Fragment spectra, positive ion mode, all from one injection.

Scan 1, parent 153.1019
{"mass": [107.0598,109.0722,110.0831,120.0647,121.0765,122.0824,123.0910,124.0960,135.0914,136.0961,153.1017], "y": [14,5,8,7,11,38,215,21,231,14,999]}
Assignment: Composition C8H13N2O+; not identified further. It comes off at 1.1 min.
Peaks: m/z 107.0598 C6H7N2+ | m/z 121.0765 C7H9N2+ | m/z 123.0910 C7H11N2+ | m/z 135.0914 C8H11N2+ | m/z 153.1017 C8H13N2O+ (precursor)

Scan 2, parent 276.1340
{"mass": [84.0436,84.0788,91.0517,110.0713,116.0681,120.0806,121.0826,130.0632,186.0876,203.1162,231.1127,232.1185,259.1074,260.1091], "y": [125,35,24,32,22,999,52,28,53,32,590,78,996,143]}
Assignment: Composition C14H18N3O3+; not identified further. It comes off at 1.1 min.
Candidates for C14H17N3O3 [M+H]+, with the chance of each: Cyclo(S-Phe-S-Gln), NC(=O)CCC1NC(=O)C(Cc2ccccc2)NC1=O (0.30) | none of these (0.70)
Peaks: m/z 84.0436 C4H6NO+ | m/z 120.0806 C8H10N+ | m/z 186.0876 C7H12N3O3+ | m/z 231.1127 C13H15N2O2+ | m/z 259.1074 C14H15N2O3+

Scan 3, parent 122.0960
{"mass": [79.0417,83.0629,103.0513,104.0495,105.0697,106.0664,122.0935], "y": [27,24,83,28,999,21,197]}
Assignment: Composition C8H12N+; not identified further. It comes off at 1.2 min.
Peaks: m/z 105.0697 C8H9+

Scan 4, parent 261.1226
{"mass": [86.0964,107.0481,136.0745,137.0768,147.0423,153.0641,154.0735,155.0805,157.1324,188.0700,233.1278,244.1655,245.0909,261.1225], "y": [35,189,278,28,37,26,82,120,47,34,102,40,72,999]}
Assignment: Level 3: C14H16N2O3 | [M+H]+ | cyclo(tyrosyl-prolyl) or isomer | O=C1C(Cc2ccc(O)cc2)N=C(O)C2CCCN12. It comes off at 1.3 min.
Peaks: m/z 107.0481 C7H7O+ | m/z 136.0745 C8H10NO+ | m/z 147.0423 C9H7O2+ | m/z 153.0641 C7H9N2O2+ | m/z 155.0805 C7H11N2O2+ | m/z 233.1278 C13H17N2O2+ | m/z 261.1225 C14H17N2O3+ (precursor)

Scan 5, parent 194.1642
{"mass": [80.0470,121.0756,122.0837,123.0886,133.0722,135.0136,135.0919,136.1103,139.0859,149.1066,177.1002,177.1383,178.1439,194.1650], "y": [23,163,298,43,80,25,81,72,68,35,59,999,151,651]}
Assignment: Ion C11H20N3+, likely [M+H]+ of C11H19N3; structure open. It comes off at 1.3 min.
Peaks: m/z 121.0756 C7H9N2+ | m/z 135.0919 C8H11N2+ | m/z 136.1103 C9H14N+ | m/z 177.1383 C11H17N2+ | m/z 194.1650 C11H20N3+ (precursor)

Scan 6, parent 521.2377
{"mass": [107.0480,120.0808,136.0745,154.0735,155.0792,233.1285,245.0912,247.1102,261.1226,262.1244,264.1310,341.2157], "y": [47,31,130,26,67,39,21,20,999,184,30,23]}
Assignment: Composition C28H33N4O6+; not identified further. Likely class: Carboxylic acids and derivatives. It comes off at 1.3 min.
Peaks: m/z 107.0480 C7H7O+ | m/z 136.0745 C8H10NO+ | m/z 155.0792 C7H11N2O2+ | m/z 261.1226 C14H17N2O3+

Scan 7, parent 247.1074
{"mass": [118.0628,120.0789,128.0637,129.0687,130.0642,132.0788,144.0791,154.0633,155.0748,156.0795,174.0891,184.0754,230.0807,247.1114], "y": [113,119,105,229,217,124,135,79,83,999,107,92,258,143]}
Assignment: Ion C13H15N2O3+, likely [M+H]+ of C13H14N2O3; structure open. It comes off at 1.3 min.
Candidates for C13H14N2O3 [M+H]+, with the chance of each: O=C(O)C1Cc2c([nH]c3ccccc23)C(CO)N1 (0.38) | 3-(2-acetyl-1H-indol-3-yl)-2-aminopropanoic acid, CC(=O)c1[nH]c2ccccc2c1CC(N)C(=O)O (0.04) | 3-(3-acetylindol-3-yl)-2-aminopropanoic acid, CC(=O)C1(CC(N)C(=O)O)C=Nc2ccccc21 (0.03) | none of these (0.55)
Peaks: m/z 120.0789 C8H10N+ | m/z 129.0687 C10H9+ | m/z 130.0642 C9H8N+ | m/z 132.0788 C9H10N+ | m/z 144.0791 C10H10N+ | m/z 154.0633 C11H8N+ | m/z 156.0795 C11H10N+ | m/z 174.0891 C11H12NO+ | m/z 184.0754 C12H10NO+ | m/z 230.0807 C13H12NO3+

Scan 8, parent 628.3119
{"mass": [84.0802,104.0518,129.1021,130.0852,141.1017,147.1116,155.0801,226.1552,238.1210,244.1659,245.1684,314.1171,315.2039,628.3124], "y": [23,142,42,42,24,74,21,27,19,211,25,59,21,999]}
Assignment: Ion C27H46N7O8S+, likely [M+H]+ of C27H45N7O8S; structure open. It comes off at 1.4 min.
Candidates for C27H45N7O8S [M+H]+, with the chance of each: CSCCC(NC(=O)C(C)NC(=O)C1CCC(=O)N1)C(=O)NC(C)C(=O)N1CCCC1C(=O)NC(CCCCN)C(=O)O (in silico) (0.20) | none of these (0.80)
Peaks: m/z 84.0802 C5H10N+ | m/z 104.0518 C4H10NS+ | m/z 129.1021 C6H13N2O+ | m/z 130.0852 C6H12NO2+ | m/z 141.1017 C7H13N2O+ | m/z 147.1116 C6H15N2O2+ | m/z 155.0801 C7H11N2O2+ | m/z 226.1552 C11H20N3O2+ | m/z 628.3124 C27H46N7O8S+ (precursor)

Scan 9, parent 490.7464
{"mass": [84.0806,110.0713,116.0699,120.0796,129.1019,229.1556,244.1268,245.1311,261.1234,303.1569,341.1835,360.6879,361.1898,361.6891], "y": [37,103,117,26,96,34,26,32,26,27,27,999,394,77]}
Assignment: Not annotated. It comes off at 1.4 min.

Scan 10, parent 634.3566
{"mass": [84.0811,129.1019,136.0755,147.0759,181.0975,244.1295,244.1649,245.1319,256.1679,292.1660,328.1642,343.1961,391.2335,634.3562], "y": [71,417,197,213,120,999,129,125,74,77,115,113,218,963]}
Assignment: Ion C30H48N7O8+, likely [M+H]+ of C30H47N7O8; structure open. It comes off at 1.5 min.
Candidates for C30H47N7O8 [M+H]+, with the chance of each: CC(C)C(NC(=O)C(CCCCN)NC(=O)C(N)Cc1ccc(O)cc1)C(=O)N1CCCC1C(=O)NC(CCC(N)=O)C(=O)O (in silico) (0.12) | CC(C)C(NC(=O)C(Cc1ccc(O)cc1)NC(=O)C(N)CCCCN)C(=O)N1CCCC1C(=O)NC(CCC(N)=O)C(=O)O (in silico) (0.03) | none of these (0.85)
Peaks: m/z 84.0811 C5H10N+ | m/z 129.1019 C6H13N2O+ | m/z 136.0755 C8H10NO+ | m/z 147.0759 C5H11N2O3+ | m/z 181.0975 C9H13N2O2+ | m/z 244.1649 C11H22N3O3+ | m/z 256.1679 C17H22NO+ | m/z 328.1642 C18H22N3O3+ | m/z 343.1961 C15H27N4O5+ | m/z 634.3562 C30H48N7O8+ (precursor)

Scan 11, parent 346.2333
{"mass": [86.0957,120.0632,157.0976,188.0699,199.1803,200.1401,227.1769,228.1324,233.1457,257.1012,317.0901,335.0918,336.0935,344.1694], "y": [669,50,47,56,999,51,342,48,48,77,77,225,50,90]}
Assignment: Ion C16H32N3O5+, likely [M+H]+ of C16H31N3O5; structure open. Likely class: Polypeptides. It comes off at 1.6 min.
Peaks: m/z 86.0957 C5H12N+ | m/z 157.0976 C7H13N2O2+ | m/z 188.0699 C11H10NO2+ | m/z 199.1803 C11H23N2O+ | m/z 228.1324 C10H18N3O3+

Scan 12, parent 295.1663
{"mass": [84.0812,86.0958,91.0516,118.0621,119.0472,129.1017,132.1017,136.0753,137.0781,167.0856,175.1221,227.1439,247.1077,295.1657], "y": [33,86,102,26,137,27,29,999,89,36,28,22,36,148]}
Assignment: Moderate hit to H-Tyr-Leu-OH, CC(C)CC(NC(=O)C(N)Cc1ccc(O)cc1)C(=O)O; C15H22N2O4 as [M+H]+. The formula is firmer than the structure. Alternative with the same formula: H-Tyr-Ile-OH (CCC(C)C(NC(=O)C(N)Cc1ccc(O)cc1)C(=O)O). It comes off at 1.6 min.
Peaks: m/z 86.0958 C5H12N+ | m/z 119.0472 C8H7O+ | m/z 132.1017 C6H14NO2+ | m/z 136.0753 C8H10NO+ | m/z 295.1657 C15H23N2O4+ (precursor)

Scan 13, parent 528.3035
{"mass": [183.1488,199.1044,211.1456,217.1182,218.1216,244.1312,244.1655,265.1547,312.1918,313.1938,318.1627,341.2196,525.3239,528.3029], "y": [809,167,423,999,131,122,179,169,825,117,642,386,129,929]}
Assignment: Ion C24H42N5O8+, likely [M+H]+ of C24H41N5O8; structure open. Likely class: Polypeptides. It comes off at 1.7 min.
Candidates for C24H41N5O8 [M+H]+, with the chance of each: CCC(C)C(NC(=O)C1CCCN1)C(=O)NC(C(=O)N1CCCC1C(=O)NC(C(=O)O)C(C)O)C(C)O (in silico) (0.08) | CC(C)CC(NC(=O)C1CCCN1)C(=O)NC(C(=O)N1CCCC1C(=O)NC(C(=O)O)C(C)O)C(C)O (in silico) (0.05) | none of these (0.87)
Peaks: m/z 183.1488 C10H19N2O+ | m/z 199.1044 C4H15N4O5+ | m/z 211.1456 C16H19+ | m/z 217.1182 C9H17N2O4+ | m/z 244.1312 C15H18NO2+ | m/z 244.1655 C11H22N3O3+ | m/z 265.1547 C14H21N2O3+ | m/z 312.1918 C15H26N3O4+ | m/z 528.3029 C24H42N5O8+ (precursor)

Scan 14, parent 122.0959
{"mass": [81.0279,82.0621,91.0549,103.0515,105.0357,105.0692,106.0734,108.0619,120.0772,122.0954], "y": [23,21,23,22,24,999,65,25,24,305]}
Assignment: Composition C8H12N+; not identified further. It comes off at 1.7 min.
Peaks: m/z 105.0692 C8H9+ | m/z 122.0954 C8H12N+ (precursor)

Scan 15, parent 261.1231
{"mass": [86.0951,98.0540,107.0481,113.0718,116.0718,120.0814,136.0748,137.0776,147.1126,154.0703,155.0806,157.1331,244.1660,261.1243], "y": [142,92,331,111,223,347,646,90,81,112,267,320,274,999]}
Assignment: cyclo(tyrosyl-prolyl), O=C1NC(Cc2ccc(O)cc2)C(=O)N2CCCC12 or a close isomer (C14H16N2O3, [M+H]+). It comes off at 1.7 min.
Candidates for C14H16N2O3 [M+H]+, with the chance of each: cyclo(tyrosyl-prolyl), O=C1NC(Cc2ccc(O)cc2)C(=O)N2CCCC12 (0.47) | O=C1NC2CCCN(C2=O)C1Cc1ccc(O)cc1 (0.05) | none of these (0.48)
Peaks: m/z 86.0951 C5H12N+ | m/z 107.0481 C7H7O+ | m/z 113.0718 C5H9N2O+ | m/z 116.0718 C5H10NO2+ | m/z 120.0814 C8H10N+ | m/z 136.0748 C8H10NO+ | m/z 155.0806 C7H11N2O2+ | m/z 261.1243 C14H17N2O3+ (precursor)

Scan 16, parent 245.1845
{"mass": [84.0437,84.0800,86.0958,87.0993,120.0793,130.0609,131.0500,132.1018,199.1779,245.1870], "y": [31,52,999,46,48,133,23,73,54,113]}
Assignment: Ion C12H25N2O3+, likely [M+H]+ of C12H24N2O3; structure open. It comes off at 1.8 min.
Candidates for C12H24N2O3 [M+H]+, with the chance of each: Leucylleucine, CC(C)CC(N)C(=O)NC(CC(C)C)C(=O)O (0.18) | H-Leu-Ile-OH, CCC(C)C(NC(=O)C(N)CC(C)C)C(=O)O (0.06) | none of these (0.76)
Peaks: m/z 84.0800 C5H10N+ | m/z 86.0958 C5H12N+ | m/z 120.0793 C8H10N+ | m/z 132.1018 C6H14NO2+ | m/z 199.1779 C11H23N2O+ | m/z 245.1870 C12H25N2O3+ (precursor)

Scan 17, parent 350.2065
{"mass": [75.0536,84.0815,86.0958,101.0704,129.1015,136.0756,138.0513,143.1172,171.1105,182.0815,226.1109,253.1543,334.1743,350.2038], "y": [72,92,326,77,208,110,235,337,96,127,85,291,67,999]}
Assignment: Ion C16H29N3NaO4+, likely [M+Na]+ of C16H29N3O4; structure open. This ion alone may not settle the call. It comes off at 1.9 min.
Peaks: m/z 75.0536 C2H7N2O+ | m/z 84.0815 C5H10N+ | m/z 86.0958 C5H12N+ | m/z 101.0704 C4H9N2O+ | m/z 129.1015 C6H13N2O+ | m/z 136.0756 C8H10NO+ | m/z 143.1172 C7H15N2O+ | m/z 182.0815 C9H12NO3+ | m/z 253.1543 C13H21N2O3+ | m/z 334.1743 C15H25N3NaO4+ | m/z 350.2038 C16H29N3NaO4+ (precursor)

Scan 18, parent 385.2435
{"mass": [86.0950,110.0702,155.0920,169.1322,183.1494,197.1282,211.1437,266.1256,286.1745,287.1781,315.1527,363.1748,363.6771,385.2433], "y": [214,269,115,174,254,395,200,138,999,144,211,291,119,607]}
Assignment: Ion C18H33N4O5+, likely [M+H]+ of C18H32N4O5; structure open. It comes off at 2.0 min.
Candidates for C18H32N4O5 [M+H]+, with the chance of each: CC(C)CC(NC(=O)C1CCCN1C(=O)C(N)C(C)C)C(=O)NCC(=O)O (in silico) (0.15) | CCC(C)C(NC(=O)C1CCCN1C(=O)C(N)C(C)C)C(=O)NCC(=O)O (in silico) (0.04) | none of these (0.81)
Peaks: m/z 86.0950 C5H12N+ | m/z 110.0702 C5H8N3+ | m/z 155.0920 C6H11N4O+ | m/z 169.1322 C9H17N2O+ | m/z 183.1494 C10H19N2O+ | m/z 197.1282 C10H17N2O2+ | m/z 211.1437 C11H19N2O2+ | m/z 286.1745 C13H24N3O4+ | m/z 385.2433 C18H33N4O5+ (precursor)

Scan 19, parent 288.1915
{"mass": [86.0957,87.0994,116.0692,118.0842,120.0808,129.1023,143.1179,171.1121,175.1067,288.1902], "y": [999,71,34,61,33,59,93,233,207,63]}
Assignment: Ion C13H26N3O4+, likely [M+H]+ of C13H25N3O4; structure open. It comes off at 2.0 min.
Candidates for C13H25N3O4 [M+H]+, with the chance of each: Leu-Gly-Val, CC(C)CC(N)C(=O)NCC(=O)NC(C(=O)O)C(C)C (0.28) | Ile-Gly-Val, CCC(C)C(N)C(=O)NCC(=O)NC(C(=O)O)C(C)C (0.17) | none of these (0.55)
Peaks: m/z 86.0957 C5H12N+ | m/z 118.0842 C5H12NO2+ | m/z 129.1023 C6H13N2O+ | m/z 143.1179 C7H15N2O+ | m/z 171.1121 C8H15N2O2+ | m/z 175.1067 C7H15N2O3+ | m/z 288.1902 C13H26N3O4+ (precursor)

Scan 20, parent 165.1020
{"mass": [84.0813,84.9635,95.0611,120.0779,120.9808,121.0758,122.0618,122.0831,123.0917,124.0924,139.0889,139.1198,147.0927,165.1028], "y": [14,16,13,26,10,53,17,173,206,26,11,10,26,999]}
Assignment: Ion C9H13N2O+, likely [M+H]+ of C9H12N2O; structure open. It comes off at 2.0 min.
Peaks: m/z 84.0813 C5H10N+ | m/z 95.0611 C5H7N2+ | m/z 121.0758 C7H9N2+ | m/z 123.0917 C7H11N2+ | m/z 147.0927 C9H11N2+ | m/z 165.1028 C9H13N2O+ (precursor)

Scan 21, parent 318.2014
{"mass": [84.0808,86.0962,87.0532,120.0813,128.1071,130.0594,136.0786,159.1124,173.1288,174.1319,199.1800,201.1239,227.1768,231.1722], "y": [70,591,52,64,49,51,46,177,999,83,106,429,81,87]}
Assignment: Ion C14H28N3O5+, likely [M+H]+ of C14H27N3O5; structure open. Likely class: Carboxylic acids and derivatives. It comes off at 2.1 min.
Candidates for C14H27N3O5 [M+H]+, with the chance of each: Ser-Leu-Val, CC(C)CC(NC(=O)C(N)CO)C(=O)NC(C(=O)O)C(C)C (0.19) | Ser-Ile-Val, CCC(C)C(NC(=O)C(N)CO)C(=O)NC(C(=O)O)C(C)C (0.11) | none of these (0.70)
Peaks: m/z 84.0808 C5H10N+ | m/z 86.0962 C5H12N+ | m/z 120.0813 C8H10N+ | m/z 128.1071 C7H14NO+ | m/z 130.0594 C4H8N3O2+ | m/z 159.1124 C7H15N2O2+ | m/z 173.1288 C8H17N2O2+ | m/z 199.1800 C11H23N2O+ | m/z 201.1239 C9H17N2O3+ | m/z 227.1768 C12H23N2O2+

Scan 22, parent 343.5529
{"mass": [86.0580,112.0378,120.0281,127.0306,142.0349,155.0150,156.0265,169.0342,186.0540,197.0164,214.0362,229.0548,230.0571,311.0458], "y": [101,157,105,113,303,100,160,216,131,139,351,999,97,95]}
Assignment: No confident match or formula. It comes off at 2.6 min.

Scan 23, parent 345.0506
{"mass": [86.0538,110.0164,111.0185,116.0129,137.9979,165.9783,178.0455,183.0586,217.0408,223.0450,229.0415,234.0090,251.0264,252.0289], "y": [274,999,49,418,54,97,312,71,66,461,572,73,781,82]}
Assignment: No annotation. It comes off at 2.6 min.

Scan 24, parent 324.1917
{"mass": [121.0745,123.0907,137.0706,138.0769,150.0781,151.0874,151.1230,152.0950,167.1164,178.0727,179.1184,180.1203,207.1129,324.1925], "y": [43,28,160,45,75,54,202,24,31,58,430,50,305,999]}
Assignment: Ion C16H26N3O4+, likely [M+H]+ of C16H25N3O4; structure open. Likely class: Carboxylic acids and derivatives. It comes off at 3.0 min.
Peaks: m/z 121.0745 C7H9N2+ | m/z 123.0907 C7H11N2+ | m/z 137.0706 C7H9N2O+ | m/z 151.0874 C8H11N2O+ | m/z 151.1230 C9H15N2+ | m/z 167.1164 C9H15N2O+ | m/z 179.1184 C10H15N2O+ | m/z 207.1129 C11H15N2O2+ | m/z 324.1925 C16H26N3O4+ (precursor)

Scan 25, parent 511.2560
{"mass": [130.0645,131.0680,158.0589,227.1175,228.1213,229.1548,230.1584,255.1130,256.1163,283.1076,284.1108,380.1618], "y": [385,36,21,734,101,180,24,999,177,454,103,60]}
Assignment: Ion C27H35N4O6+, likely [M+H]+ of C27H34N4O6; structure open. It comes off at 3.0 min.
Peaks: m/z 130.0645 C9H8N+ | m/z 227.1175 C14H15N2O+ | m/z 229.1548 C11H21N2O3+ | m/z 255.1130 C15H15N2O2+ | m/z 283.1076 C16H15N2O3+

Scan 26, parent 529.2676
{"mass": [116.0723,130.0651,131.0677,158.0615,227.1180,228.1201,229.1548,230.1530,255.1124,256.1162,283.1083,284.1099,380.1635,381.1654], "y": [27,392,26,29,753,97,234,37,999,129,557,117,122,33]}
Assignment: Composition C27H37N4O7+; not identified further. This ion alone may not settle the call. It comes off at 3.0 min.
Peaks: m/z 130.0651 C9H8N+ | m/z 227.1180 C14H15N2O+ | m/z 229.1548 C11H21N2O3+ | m/z 255.1124 C15H15N2O2+ | m/z 380.1635 C26H22NO2+

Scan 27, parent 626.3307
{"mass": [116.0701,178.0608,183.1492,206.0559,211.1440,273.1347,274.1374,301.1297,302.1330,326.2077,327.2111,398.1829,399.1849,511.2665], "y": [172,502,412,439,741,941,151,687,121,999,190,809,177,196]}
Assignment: Ion C31H44N7O7+, likely [M+H]+ of C31H43N7O7; structure open. Likely class: Carboxylic acids and derivatives. It comes off at 3.1 min.
Peaks: m/z 116.0701 C5H10NO2+ | m/z 178.0608 C8H8N3O2+ | m/z 183.1492 C10H19N2O+ | m/z 206.0559 C9H8N3O3+ | m/z 211.1440 C11H19N2O2+ | m/z 398.1829 C20H24N5O4+

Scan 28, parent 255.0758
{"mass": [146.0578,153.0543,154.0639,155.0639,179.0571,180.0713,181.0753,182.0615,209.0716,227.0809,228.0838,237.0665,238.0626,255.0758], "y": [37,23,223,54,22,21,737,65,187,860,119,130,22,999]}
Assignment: Level 3: related to the [M+H]+ ion of 11-Hydroxycanthin-6-one, O=c1cccc2c1c1cc[nH]c3ccc(=O)n2c31, with +H2O (+18.0106 Da). Ion formula C14H11N2O3+. Suggests water added: a hydrated form, or a less dehydrated ion of the same compound. The scaffold is a hypothesis. It comes off at 3.2 min.
Peaks: m/z 146.0578 C9H8NO+ | m/z 154.0639 C11H8N+ | m/z 181.0753 C12H9N2+ | m/z 209.0716 C13H9N2O+ | m/z 227.0809 C13H11N2O2+ | m/z 237.0665 C14H9N2O2+ | m/z 255.0758 C14H11N2O3+ (precursor)

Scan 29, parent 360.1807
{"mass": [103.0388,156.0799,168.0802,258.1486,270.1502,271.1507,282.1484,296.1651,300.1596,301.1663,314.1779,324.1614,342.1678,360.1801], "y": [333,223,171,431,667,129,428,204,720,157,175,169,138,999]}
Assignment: Ion C20H26NO5+, likely [M+H]+ of C20H25NO5; structure open. It comes off at 3.2 min.
Peaks: m/z 103.0388 C4H7O3+ | m/z 156.0799 C11H10N+ | m/z 168.0802 C12H10N+ | m/z 258.1486 C16H20NO2+ | m/z 270.1502 C17H20NO2+ | m/z 282.1484 C18H20NO2+ | m/z 296.1651 C19H22NO2+ | m/z 300.1596 C18H22NO3+ | m/z 324.1614 C20H22NO3+ | m/z 342.1678 C20H24NO4+

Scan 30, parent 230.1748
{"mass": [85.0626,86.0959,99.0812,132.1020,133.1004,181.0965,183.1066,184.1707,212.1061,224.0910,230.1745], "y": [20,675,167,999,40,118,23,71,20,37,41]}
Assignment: Ion C12H24NO3+, likely [M+H]+ of C12H23NO3; structure open. It comes off at 3.2 min.
Peaks: m/z 86.0959 C5H12N+ | m/z 99.0812 C6H11O+ | m/z 132.1020 C6H14NO2+ | m/z 133.1004 C10H13+ | m/z 184.1707 C11H22NO+ | m/z 230.1745 C12H24NO3+ (precursor)

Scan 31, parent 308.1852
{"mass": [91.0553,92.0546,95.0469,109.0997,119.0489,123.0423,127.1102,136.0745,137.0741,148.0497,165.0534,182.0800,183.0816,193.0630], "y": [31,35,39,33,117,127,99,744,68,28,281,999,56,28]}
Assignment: Formula C17H25NO4, ion [M+H]+. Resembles Tyr-C8:0 (CCCCCCCC(=O)NC(Cc1ccc(O)cc1)C(=O)O) but not peak for peak; possibly an isomer. It comes off at 3.3 min.
Peaks: m/z 91.0553 C7H7+ | m/z 109.0997 C8H13+ | m/z 119.0489 C8H7O+ | m/z 123.0423 C7H7O2+ | m/z 127.1102 C8H15O+ | m/z 136.0745 C8H10NO+ | m/z 165.0534 C9H9O3+ | m/z 182.0800 C9H12NO3+

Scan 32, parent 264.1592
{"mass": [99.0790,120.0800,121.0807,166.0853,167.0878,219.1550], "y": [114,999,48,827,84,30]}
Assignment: Neutral formula C15H21NO3 ([M+H]+); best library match Phe-C6:0, SMILES CCCCCC(=O)NC(Cc1ccccc1)C(=O)O. It comes off at 3.3 min.
Peaks: m/z 99.0790 C6H11O+ (piece *C(=O)CCCCC) | m/z 120.0800 C8H10N+ phenylalanine immonium | m/z 166.0853 C9H12NO2+ (piece *NC(Cc1ccccc1)C(=O)O)

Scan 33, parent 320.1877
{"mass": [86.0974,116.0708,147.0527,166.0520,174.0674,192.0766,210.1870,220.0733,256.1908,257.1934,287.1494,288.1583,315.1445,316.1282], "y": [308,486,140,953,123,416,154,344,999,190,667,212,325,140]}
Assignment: Ion C15H30NO4S+, likely [M+H]+ of C15H29NO4S; structure open. It comes off at 3.3 min.
Candidates for C15H29NO4S [M+H]+, with the chance of each: 2-(decanoylamino)-4-methylsulfinylbutanoic acid, CCCCCCCCCC(=O)NC(CCS(C)=O)C(=O)O (in silico) (0.10) | none of these (0.90)
Peaks: m/z 86.0974 C5H12N+ | m/z 116.0708 C5H10NO2+ | m/z 166.0520 C5H12NO3S+ | m/z 256.1908 C14H26NO3+

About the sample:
Study organism: Escherichia coli
Mass spectrometer: maXis 4G
Material: culture supernatant
Medium: tryptic soy broth
Extract: solid-phase extraction, methanol eluate
Project: AMG Bloom Attack
Keywords: bacteria, cultures, bloom
MassIVE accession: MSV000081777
